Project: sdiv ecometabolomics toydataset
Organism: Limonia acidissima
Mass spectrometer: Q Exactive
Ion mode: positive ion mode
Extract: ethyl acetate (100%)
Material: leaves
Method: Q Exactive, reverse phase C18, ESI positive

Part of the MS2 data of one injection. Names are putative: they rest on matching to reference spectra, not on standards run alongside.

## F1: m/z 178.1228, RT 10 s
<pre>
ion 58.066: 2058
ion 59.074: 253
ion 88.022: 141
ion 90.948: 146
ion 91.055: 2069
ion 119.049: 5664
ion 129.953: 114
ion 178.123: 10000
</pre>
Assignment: Composition C11H16NO+; not identified further. Class: Benzene and substituted derivatives.
Candidates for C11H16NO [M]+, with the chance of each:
- (3-formylphenyl)methyl-trimethylazanium, C[N+](C)(C)Cc1cccc(C=O)c1, p=0.34
- (2-formylphenyl)methyl-trimethylazanium, C[N+](C)(C)Cc1ccccc1C=O, p=0.27
- trimethyl(phenacyl)azanium, C[N+](C)(C)CC(=O)c1ccccc1, p=0.16
- (4-formylphenyl)methyl-trimethylazanium, C[N+](C)(C)Cc1ccc(C=O)cc1, p=0.04
- something else, p=0.19
Fragment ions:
- m/z 58.066 C3H8N+
- m/z 91.055 C7H7+
- m/z 119.049 C8H7O+
- m/z 178.123 C11H16NO+ (precursor)

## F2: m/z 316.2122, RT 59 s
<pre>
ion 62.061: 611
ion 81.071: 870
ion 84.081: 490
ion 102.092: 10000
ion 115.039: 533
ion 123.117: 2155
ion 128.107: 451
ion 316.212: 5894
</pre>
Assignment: C16H30NO5+; most likely C16H29NO5 as [M+H]+. No structure assigned. Class: Fatty Acyls.
Candidates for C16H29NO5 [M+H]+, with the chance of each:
- COC(=O)CCC(=O)OCCN1C(C)(C)CC(O)CC1(C)C, p=0.11
- CC1(C)CC(OC(=O)CCCC(=O)O)CC(C)(C)N1CCO (in silico), p=0.03
- COC(=O)CCC(=O)OC1CC(C)(C)N(CCO)C(C)(C)C1 (in silico), p=0.03
- something else, p=0.83
Fragment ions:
- m/z 62.061 C2H8NO+
- m/z 81.071 C6H9+
- m/z 84.081 C5H10N+
- m/z 102.092 C5H12NO+
- m/z 115.039 C5H7O3+
- m/z 123.117 C9H15+
- m/z 128.107 C7H14NO+
- m/z 316.212 C16H30NO5+ (precursor)

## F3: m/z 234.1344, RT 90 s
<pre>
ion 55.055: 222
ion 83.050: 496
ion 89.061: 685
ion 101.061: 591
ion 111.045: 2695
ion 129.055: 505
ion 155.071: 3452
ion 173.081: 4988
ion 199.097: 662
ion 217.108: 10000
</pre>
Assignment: Composition C10H20NO5+; not identified further.
Fragment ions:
- m/z 83.050 C5H7O+
- m/z 89.061 C4H9O2+
- m/z 101.061 C5H9O2+
- m/z 111.045 C6H7O2+
- m/z 129.055 C6H9O3+
- m/z 155.071 C8H11O3+
- m/z 173.081 C8H13O4+
- m/z 199.097 C10H15O4+
- m/z 217.108 C10H17O5+

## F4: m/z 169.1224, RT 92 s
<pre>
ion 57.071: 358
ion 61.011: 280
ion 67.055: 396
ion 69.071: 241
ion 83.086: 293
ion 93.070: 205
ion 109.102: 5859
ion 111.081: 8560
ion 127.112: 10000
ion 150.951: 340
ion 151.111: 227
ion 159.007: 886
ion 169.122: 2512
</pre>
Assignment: Composition C10H17O2+; not identified further.
Fragment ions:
- m/z 109.102 C8H13+
- m/z 111.081 C7H11O+
- m/z 127.112 C8H15O+
- m/z 169.122 C10H17O2+ (precursor)

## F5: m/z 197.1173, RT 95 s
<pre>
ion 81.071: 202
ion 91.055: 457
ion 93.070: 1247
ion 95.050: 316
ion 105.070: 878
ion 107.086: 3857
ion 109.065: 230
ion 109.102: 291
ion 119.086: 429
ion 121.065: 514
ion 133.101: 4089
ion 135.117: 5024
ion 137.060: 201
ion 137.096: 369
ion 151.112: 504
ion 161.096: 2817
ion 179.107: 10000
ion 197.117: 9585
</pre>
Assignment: Putatively Loliolide (C11H16O3, [M+H]+): OC1CC(C)(C)C2=CC(=O)OC2(C)C1 No standard was run, so an isomer is possible.
Fragment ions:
- m/z 81.071 C6H9+
- m/z 91.055 C7H7+
- m/z 93.070 C7H9+
- m/z 95.050 C6H7O+
- m/z 105.070 C8H9+
- m/z 107.086 C8H11+
- m/z 109.065 C7H9O+
- m/z 109.102 C8H13+
- m/z 119.086 C9H11+
- m/z 121.065 C8H9O+
- m/z 133.101 C10H13+
- m/z 135.117 C10H15+
- m/z 137.060 C8H9O2+
- m/z 137.096 C9H13O+
- m/z 151.112 C10H15O+
- m/z 161.096 C11H13O+
- m/z 179.107 C11H15O2+
- m/z 197.117 C11H17O3+ (precursor)

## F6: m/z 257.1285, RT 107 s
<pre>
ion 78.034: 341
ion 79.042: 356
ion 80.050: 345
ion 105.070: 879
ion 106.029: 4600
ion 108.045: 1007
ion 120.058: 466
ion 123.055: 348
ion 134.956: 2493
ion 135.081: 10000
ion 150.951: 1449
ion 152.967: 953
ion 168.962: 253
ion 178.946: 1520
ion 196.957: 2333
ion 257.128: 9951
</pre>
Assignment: Composition C15H17N2O2+; not identified further.
Fragment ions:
- m/z 105.070 C8H9+
- m/z 106.029 C6H4NO+
- m/z 108.045 C6H6NO+
- m/z 135.081 C9H11O+
- m/z 257.128 C15H17N2O2+ (precursor)

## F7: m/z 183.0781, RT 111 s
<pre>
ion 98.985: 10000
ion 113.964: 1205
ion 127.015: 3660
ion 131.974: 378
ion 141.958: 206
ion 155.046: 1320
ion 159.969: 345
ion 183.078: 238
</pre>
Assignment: C6H15O4P, seen as [M+H]+; assigned to Triethyl phosphate, CCOP(=O)(OCC)OCC. Class: Organic phosphoric acids and derivatives.
Candidates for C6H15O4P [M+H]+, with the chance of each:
- Triethyl phosphate, CCOP(=O)(OCC)OCC, p=0.97
- something else, p=0.03
Fragment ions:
- m/z 98.985 H4O4P+
- m/z 127.015 C2H8O4P+
- m/z 155.046 C4H12O4P+
- m/z 183.078 C6H16O4P+ (precursor)

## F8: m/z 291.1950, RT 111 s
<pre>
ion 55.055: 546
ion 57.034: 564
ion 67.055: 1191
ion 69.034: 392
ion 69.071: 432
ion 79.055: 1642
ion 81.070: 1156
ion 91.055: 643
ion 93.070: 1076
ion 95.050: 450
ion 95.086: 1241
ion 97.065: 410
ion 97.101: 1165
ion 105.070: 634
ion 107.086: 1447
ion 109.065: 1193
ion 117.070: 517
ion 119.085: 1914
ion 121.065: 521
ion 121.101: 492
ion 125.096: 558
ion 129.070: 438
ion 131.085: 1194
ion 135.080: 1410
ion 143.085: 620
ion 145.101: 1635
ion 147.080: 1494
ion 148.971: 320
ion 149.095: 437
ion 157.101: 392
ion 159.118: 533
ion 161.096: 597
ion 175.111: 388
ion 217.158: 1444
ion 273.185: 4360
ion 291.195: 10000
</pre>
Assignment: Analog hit: FA 18:3;O2 | [M+H-H2O]+ | delta -2.0157 | -H2. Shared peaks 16, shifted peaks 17. That gives C18H27O3+. The scaffold is a hypothesis.
Fragment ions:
- m/z 55.055 C4H7+
- m/z 57.034 C3H5O+
- m/z 67.055 C5H7+
- m/z 69.034 C4H5O+
- m/z 69.071 C5H9+
- m/z 79.055 C6H7+
- m/z 81.070 C6H9+
- m/z 91.055 C7H7+
- m/z 93.070 C7H9+
- m/z 95.050 C6H7O+
- m/z 95.086 C7H11+
- m/z 97.065 C6H9O+
- m/z 97.101 C7H13+
- m/z 105.070 C8H9+
- m/z 107.086 C8H11+
- m/z 109.065 C7H9O+
- m/z 117.070 C9H9+
- m/z 119.085 C9H11+
- m/z 121.065 C8H9O+
- m/z 121.101 C9H13+
- m/z 125.096 C8H13O+
- m/z 129.070 C10H9+
- m/z 131.085 C10H11+
- m/z 135.080 C9H11O+
- m/z 143.085 C11H11+
- m/z 145.101 C11H13+
- m/z 147.080 C10H11O+
- m/z 149.095 C10H13O+
- m/z 157.101 C12H13+
- m/z 159.118 C12H15+
- m/z 161.096 C11H13O+
- m/z 175.111 C12H15O+
- m/z 273.185 C18H25O2+
- m/z 291.195 C18H27O3+ (precursor)

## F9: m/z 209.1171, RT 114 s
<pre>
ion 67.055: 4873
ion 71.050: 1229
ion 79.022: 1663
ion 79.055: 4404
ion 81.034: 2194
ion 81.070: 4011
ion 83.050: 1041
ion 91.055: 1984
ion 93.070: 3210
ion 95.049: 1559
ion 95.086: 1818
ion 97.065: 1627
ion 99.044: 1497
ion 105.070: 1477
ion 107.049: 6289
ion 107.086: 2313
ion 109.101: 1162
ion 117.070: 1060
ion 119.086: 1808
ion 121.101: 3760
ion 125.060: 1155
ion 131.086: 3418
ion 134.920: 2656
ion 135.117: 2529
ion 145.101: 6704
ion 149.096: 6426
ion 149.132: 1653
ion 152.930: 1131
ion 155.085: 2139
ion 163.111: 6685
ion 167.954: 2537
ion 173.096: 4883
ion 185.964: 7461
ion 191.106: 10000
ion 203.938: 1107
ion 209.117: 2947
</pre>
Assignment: Composition C12H17O3+; not identified further.
Fragment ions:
- m/z 67.055 C5H7+
- m/z 71.050 C4H7O+
- m/z 79.055 C6H7+
- m/z 81.034 C5H5O+
- m/z 81.070 C6H9+
- m/z 83.050 C5H7O+
- m/z 91.055 C7H7+
- m/z 93.070 C7H9+
- m/z 95.049 C6H7O+
- m/z 95.086 C7H11+
- m/z 97.065 C6H9O+
- m/z 99.044 C5H7O2+
- m/z 105.070 C8H9+
- m/z 107.049 C7H7O+
- m/z 107.086 C8H11+
- m/z 109.101 C8H13+
- m/z 117.070 C9H9+
- m/z 119.086 C9H11+
- m/z 121.101 C9H13+
- m/z 125.060 C7H9O2+
- m/z 131.086 C10H11+
- m/z 135.117 C10H15+
- m/z 145.101 C11H13+
- m/z 149.096 C10H13O+
- m/z 155.085 C12H11+
- m/z 163.111 C11H15O+
- m/z 173.096 C12H13O+
- m/z 191.106 C12H15O2+
- m/z 209.117 C12H17O3+ (precursor)

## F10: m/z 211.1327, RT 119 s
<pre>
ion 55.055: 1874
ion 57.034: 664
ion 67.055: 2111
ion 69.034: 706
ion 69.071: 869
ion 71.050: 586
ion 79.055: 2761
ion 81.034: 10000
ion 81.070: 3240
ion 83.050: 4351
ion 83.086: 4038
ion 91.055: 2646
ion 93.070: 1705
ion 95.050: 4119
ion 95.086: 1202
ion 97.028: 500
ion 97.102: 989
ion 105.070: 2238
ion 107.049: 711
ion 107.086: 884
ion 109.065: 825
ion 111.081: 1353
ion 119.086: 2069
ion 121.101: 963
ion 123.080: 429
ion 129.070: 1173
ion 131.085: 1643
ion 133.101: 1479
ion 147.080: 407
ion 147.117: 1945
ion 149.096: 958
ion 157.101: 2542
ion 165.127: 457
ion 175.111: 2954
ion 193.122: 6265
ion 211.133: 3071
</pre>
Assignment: Composition C12H19O3+; not identified further.
Fragment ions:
- m/z 55.055 C4H7+
- m/z 57.034 C3H5O+
- m/z 67.055 C5H7+
- m/z 69.034 C4H5O+
- m/z 69.071 C5H9+
- m/z 71.050 C4H7O+
- m/z 79.055 C6H7+
- m/z 81.034 C5H5O+
- m/z 81.070 C6H9+
- m/z 83.050 C5H7O+
- m/z 83.086 C6H11+
- m/z 91.055 C7H7+
- m/z 93.070 C7H9+
- m/z 95.050 C6H7O+
- m/z 95.086 C7H11+
- m/z 97.028 C5H5O2+
- m/z 97.102 C7H13+
- m/z 105.070 C8H9+
- m/z 107.049 C7H7O+
- m/z 107.086 C8H11+
- m/z 109.065 C7H9O+
- m/z 111.081 C7H11O+
- m/z 119.086 C9H11+
- m/z 121.101 C9H13+
- m/z 123.080 C8H11O+
- m/z 129.070 C10H9+
- m/z 131.085 C10H11+
- m/z 133.101 C10H13+
- m/z 147.080 C10H11O+
- m/z 147.117 C11H15+
- m/z 149.096 C10H13O+
- m/z 157.101 C12H13+
- m/z 165.127 C11H17O+
- m/z 175.111 C12H15O+
- m/z 193.122 C12H17O2+
- m/z 211.133 C12H19O3+ (precursor)

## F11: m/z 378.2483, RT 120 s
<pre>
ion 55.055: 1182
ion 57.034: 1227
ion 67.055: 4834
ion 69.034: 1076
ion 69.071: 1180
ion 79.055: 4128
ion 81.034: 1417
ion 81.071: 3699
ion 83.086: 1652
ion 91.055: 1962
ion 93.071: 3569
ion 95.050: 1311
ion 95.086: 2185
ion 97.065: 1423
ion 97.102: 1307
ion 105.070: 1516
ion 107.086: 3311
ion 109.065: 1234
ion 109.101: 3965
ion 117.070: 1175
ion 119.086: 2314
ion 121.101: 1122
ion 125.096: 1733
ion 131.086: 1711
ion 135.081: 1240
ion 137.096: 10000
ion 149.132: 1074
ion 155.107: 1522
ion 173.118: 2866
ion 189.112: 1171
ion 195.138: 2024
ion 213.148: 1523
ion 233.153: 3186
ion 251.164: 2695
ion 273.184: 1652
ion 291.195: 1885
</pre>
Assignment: C18H36NO7+; most likely C18H32O7 as [M+NH4]+. No structure assigned.
Fragment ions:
- m/z 55.055 C4H7+
- m/z 57.034 C3H5O+
- m/z 67.055 C5H7+
- m/z 69.034 C4H5O+
- m/z 69.071 C5H9+
- m/z 79.055 C6H7+
- m/z 81.034 C5H5O+
- m/z 81.071 C6H9+
- m/z 83.086 C6H11+
- m/z 91.055 C7H7+
- m/z 93.071 C7H9+
- m/z 95.050 C6H7O+
- m/z 95.086 C7H11+
- m/z 97.065 C6H9O+
- m/z 97.102 C7H13+
- m/z 105.070 C8H9+
- m/z 107.086 C8H11+
- m/z 109.065 C7H9O+
- m/z 109.101 C8H13+
- m/z 117.070 C9H9+
- m/z 119.086 C9H11+
- m/z 121.101 C9H13+
- m/z 125.096 C8H13O+
- m/z 131.086 C10H11+
- m/z 135.081 C9H11O+
- m/z 137.096 C9H13O+
- m/z 149.132 C11H17+
- m/z 155.107 C9H15O2+
- m/z 173.118 C9H17O3+
- m/z 189.112 C9H17O4+
- m/z 195.138 C12H19O2+
- m/z 213.148 C12H21O3+
- m/z 233.153 C15H21O2+
- m/z 251.164 C15H23O3+

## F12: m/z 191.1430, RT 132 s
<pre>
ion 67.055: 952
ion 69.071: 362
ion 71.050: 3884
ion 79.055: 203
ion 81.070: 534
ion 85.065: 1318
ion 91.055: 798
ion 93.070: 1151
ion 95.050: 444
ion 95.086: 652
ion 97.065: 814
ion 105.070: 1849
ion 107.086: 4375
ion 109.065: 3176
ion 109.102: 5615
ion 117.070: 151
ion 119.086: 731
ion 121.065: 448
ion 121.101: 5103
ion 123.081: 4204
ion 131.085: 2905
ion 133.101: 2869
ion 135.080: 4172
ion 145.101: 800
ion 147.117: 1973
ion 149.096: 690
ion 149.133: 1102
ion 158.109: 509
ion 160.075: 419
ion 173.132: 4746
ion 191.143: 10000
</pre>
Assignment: Composition C13H19O+; not identified further.
Fragment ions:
- m/z 67.055 C5H7+
- m/z 69.071 C5H9+
- m/z 71.050 C4H7O+
- m/z 81.070 C6H9+
- m/z 85.065 C5H9O+
- m/z 91.055 C7H7+
- m/z 93.070 C7H9+
- m/z 95.050 C6H7O+
- m/z 95.086 C7H11+
- m/z 97.065 C6H9O+
- m/z 105.070 C8H9+
- m/z 107.086 C8H11+
- m/z 109.065 C7H9O+
- m/z 109.102 C8H13+
- m/z 119.086 C9H11+
- m/z 121.065 C8H9O+
- m/z 121.101 C9H13+
- m/z 123.081 C8H11O+
- m/z 131.085 C10H11+
- m/z 133.101 C10H13+
- m/z 135.080 C9H11O+
- m/z 145.101 C11H13+
- m/z 147.117 C11H15+
- m/z 149.096 C10H13O+
- m/z 149.133 C11H17+
- m/z 173.132 C13H17+
- m/z 191.143 C13H19O+ (precursor)

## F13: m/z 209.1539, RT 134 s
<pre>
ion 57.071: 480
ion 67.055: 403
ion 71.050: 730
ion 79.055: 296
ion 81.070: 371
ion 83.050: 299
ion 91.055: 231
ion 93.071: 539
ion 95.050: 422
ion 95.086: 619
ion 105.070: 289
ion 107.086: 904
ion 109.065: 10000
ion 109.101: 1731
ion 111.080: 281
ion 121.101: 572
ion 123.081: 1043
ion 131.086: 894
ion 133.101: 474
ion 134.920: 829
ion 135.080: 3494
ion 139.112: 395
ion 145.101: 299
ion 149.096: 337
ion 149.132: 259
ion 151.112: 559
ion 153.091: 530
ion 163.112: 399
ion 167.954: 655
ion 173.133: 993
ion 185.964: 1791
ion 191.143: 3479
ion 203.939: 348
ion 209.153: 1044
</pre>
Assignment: Composition C13H21O2+; not identified further.
Fragment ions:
- m/z 57.071 C4H9+
- m/z 67.055 C5H7+
- m/z 71.050 C4H7O+
- m/z 93.071 C7H9+
- m/z 95.050 C6H7O+
- m/z 95.086 C7H11+
- m/z 107.086 C8H11+
- m/z 109.065 C7H9O+
- m/z 109.101 C8H13+
- m/z 121.101 C9H13+
- m/z 123.081 C8H11O+
- m/z 131.086 C10H11+
- m/z 133.101 C10H13+
- m/z 135.080 C9H11O+
- m/z 151.112 C10H15O+
- m/z 153.091 C9H13O2+
- m/z 173.133 C13H17+
- m/z 191.143 C13H19O+
- m/z 209.153 C13H21O2+ (precursor)

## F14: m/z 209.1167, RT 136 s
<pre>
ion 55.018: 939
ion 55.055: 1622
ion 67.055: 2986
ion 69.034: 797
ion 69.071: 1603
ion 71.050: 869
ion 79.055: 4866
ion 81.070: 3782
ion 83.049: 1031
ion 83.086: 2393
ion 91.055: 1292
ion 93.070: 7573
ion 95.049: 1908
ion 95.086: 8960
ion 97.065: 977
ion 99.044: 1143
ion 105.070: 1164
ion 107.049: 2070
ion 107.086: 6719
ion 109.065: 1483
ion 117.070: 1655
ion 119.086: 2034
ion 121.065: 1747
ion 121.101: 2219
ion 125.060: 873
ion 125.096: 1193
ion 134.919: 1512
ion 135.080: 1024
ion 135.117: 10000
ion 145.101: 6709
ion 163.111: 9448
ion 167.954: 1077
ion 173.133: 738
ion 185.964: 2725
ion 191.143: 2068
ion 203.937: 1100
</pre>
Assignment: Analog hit: Dihydroactinidiolide | CC1(C)CCCC2(C)OC(=O)C=C12 | [M+H]+ | delta +27.9949 | +CO. (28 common, 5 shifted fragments) So [M+H]+ of C12H16O3. Treat the relationship as a lead only.
Fragment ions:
- m/z 55.018 C3H3O+
- m/z 55.055 C4H7+
- m/z 67.055 C5H7+
- m/z 69.034 C4H5O+
- m/z 69.071 C5H9+
- m/z 71.050 C4H7O+
- m/z 79.055 C6H7+
- m/z 81.070 C6H9+
- m/z 83.049 C5H7O+
- m/z 91.055 C7H7+
- m/z 93.070 C7H9+
- m/z 95.049 C6H7O+
- m/z 95.086 C7H11+
- m/z 97.065 C6H9O+
- m/z 105.070 C8H9+
- m/z 107.049 C7H7O+
- m/z 107.086 C8H11+
- m/z 109.065 C7H9O+
- m/z 117.070 C9H9+
- m/z 119.086 C9H11+
- m/z 121.065 C8H9O+
- m/z 121.101 C9H13+
- m/z 125.060 C7H9O2+
- m/z 135.080 C9H11O+
- m/z 135.117 C10H15+
- m/z 145.101 C11H13+
- m/z 163.111 C11H15O+

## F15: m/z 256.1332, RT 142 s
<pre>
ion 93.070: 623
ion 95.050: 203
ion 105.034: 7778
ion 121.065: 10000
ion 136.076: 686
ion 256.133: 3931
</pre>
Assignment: Composition C16H18NO2+; not identified further.
Fragment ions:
- m/z 93.070 C7H9+
- m/z 105.034 C7H5O+
- m/z 121.065 C8H9O+
- m/z 136.076 C8H10NO+
- m/z 256.133 C16H18NO2+ (precursor)

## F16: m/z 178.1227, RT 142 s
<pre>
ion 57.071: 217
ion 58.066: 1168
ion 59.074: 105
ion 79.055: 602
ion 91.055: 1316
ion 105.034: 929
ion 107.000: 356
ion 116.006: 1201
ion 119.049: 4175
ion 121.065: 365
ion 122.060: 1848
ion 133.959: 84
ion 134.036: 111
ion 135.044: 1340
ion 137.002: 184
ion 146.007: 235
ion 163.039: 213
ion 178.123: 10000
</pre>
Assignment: C11H16NO+; most likely C11H15NO as [M+H]+. No structure assigned.
Fragment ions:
- m/z 57.071 C4H9+
- m/z 58.066 C3H8N+
- m/z 79.055 C6H7+
- m/z 91.055 C7H7+
- m/z 105.034 C7H5O+
- m/z 119.049 C8H7O+
- m/z 121.065 C8H9O+
- m/z 122.060 C7H8NO+
- m/z 178.123 C11H16NO+ (precursor)

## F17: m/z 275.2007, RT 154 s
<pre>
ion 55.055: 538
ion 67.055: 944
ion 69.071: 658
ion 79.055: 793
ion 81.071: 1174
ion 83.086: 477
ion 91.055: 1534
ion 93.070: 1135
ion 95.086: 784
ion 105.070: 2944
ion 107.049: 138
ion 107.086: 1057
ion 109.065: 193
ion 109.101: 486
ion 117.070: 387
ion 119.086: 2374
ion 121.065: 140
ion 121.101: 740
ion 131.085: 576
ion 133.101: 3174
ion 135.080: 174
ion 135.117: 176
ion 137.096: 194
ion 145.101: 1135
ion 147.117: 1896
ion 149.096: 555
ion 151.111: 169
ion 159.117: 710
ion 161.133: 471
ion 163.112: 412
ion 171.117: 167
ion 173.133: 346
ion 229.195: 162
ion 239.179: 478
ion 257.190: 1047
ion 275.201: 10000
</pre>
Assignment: Composition C18H27O2+; not identified further. Class: Fatty Acyls.
Fragment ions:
- m/z 55.055 C4H7+
- m/z 67.055 C5H7+
- m/z 69.071 C5H9+
- m/z 79.055 C6H7+
- m/z 81.071 C6H9+
- m/z 83.086 C6H11+
- m/z 91.055 C7H7+
- m/z 93.070 C7H9+
- m/z 95.086 C7H11+
- m/z 105.070 C8H9+
- m/z 107.049 C7H7O+
- m/z 107.086 C8H11+
- m/z 109.065 C7H9O+
- m/z 109.101 C8H13+
- m/z 117.070 C9H9+
- m/z 119.086 C9H11+
- m/z 121.065 C8H9O+
- m/z 121.101 C9H13+
- m/z 131.085 C10H11+
- m/z 133.101 C10H13+
- m/z 135.080 C9H11O+
- m/z 135.117 C10H15+
- m/z 137.096 C9H13O+
- m/z 145.101 C11H13+
- m/z 147.117 C11H15+
- m/z 149.096 C10H13O+
- m/z 151.111 C10H15O+
- m/z 159.117 C12H15+
- m/z 161.133 C12H17+
- m/z 163.112 C11H15O+
- m/z 171.117 C13H15+
- m/z 173.133 C13H17+
- m/z 229.195 C17H25+
- m/z 239.179 C18H23+
- m/z 257.190 C18H25O+
- m/z 275.201 C18H27O2+ (precursor)

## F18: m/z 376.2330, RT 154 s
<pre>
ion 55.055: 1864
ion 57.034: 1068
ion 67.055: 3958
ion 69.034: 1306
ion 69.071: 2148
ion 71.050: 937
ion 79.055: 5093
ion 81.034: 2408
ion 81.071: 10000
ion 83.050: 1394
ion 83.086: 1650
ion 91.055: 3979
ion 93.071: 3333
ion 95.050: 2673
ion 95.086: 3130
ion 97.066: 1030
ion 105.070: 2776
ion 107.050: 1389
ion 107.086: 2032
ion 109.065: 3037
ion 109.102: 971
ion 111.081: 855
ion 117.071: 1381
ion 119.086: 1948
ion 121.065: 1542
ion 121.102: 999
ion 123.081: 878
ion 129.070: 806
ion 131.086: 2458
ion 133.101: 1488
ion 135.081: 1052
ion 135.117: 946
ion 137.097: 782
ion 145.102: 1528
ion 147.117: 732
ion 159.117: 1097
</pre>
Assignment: C18H34NO7+; most likely C18H30O7 as [M+NH4]+. No structure assigned.
Fragment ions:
- m/z 55.055 C4H7+
- m/z 57.034 C3H5O+
- m/z 67.055 C5H7+
- m/z 69.034 C4H5O+
- m/z 69.071 C5H9+
- m/z 71.050 C4H7O+
- m/z 79.055 C6H7+
- m/z 81.034 C5H5O+
- m/z 81.071 C6H9+
- m/z 83.050 C5H7O+
- m/z 83.086 C6H11+
- m/z 91.055 C7H7+
- m/z 93.071 C7H9+
- m/z 95.050 C6H7O+
- m/z 95.086 C7H11+
- m/z 97.066 C6H9O+
- m/z 105.070 C8H9+
- m/z 107.050 C7H7O+
- m/z 107.086 C8H11+
- m/z 109.065 C7H9O+
- m/z 109.102 C8H13+
- m/z 111.081 C7H11O+
- m/z 117.071 C9H9+
- m/z 119.086 C9H11+
- m/z 121.065 C8H9O+
- m/z 121.102 C9H13+
- m/z 123.081 C8H11O+
- m/z 129.070 C10H9+
- m/z 131.086 C10H11+
- m/z 133.101 C10H13+
- m/z 135.081 C9H11O+
- m/z 135.117 C10H15+
- m/z 137.097 C9H13O+
- m/z 145.102 C11H13+
- m/z 147.117 C11H15+
- m/z 159.117 C12H15+
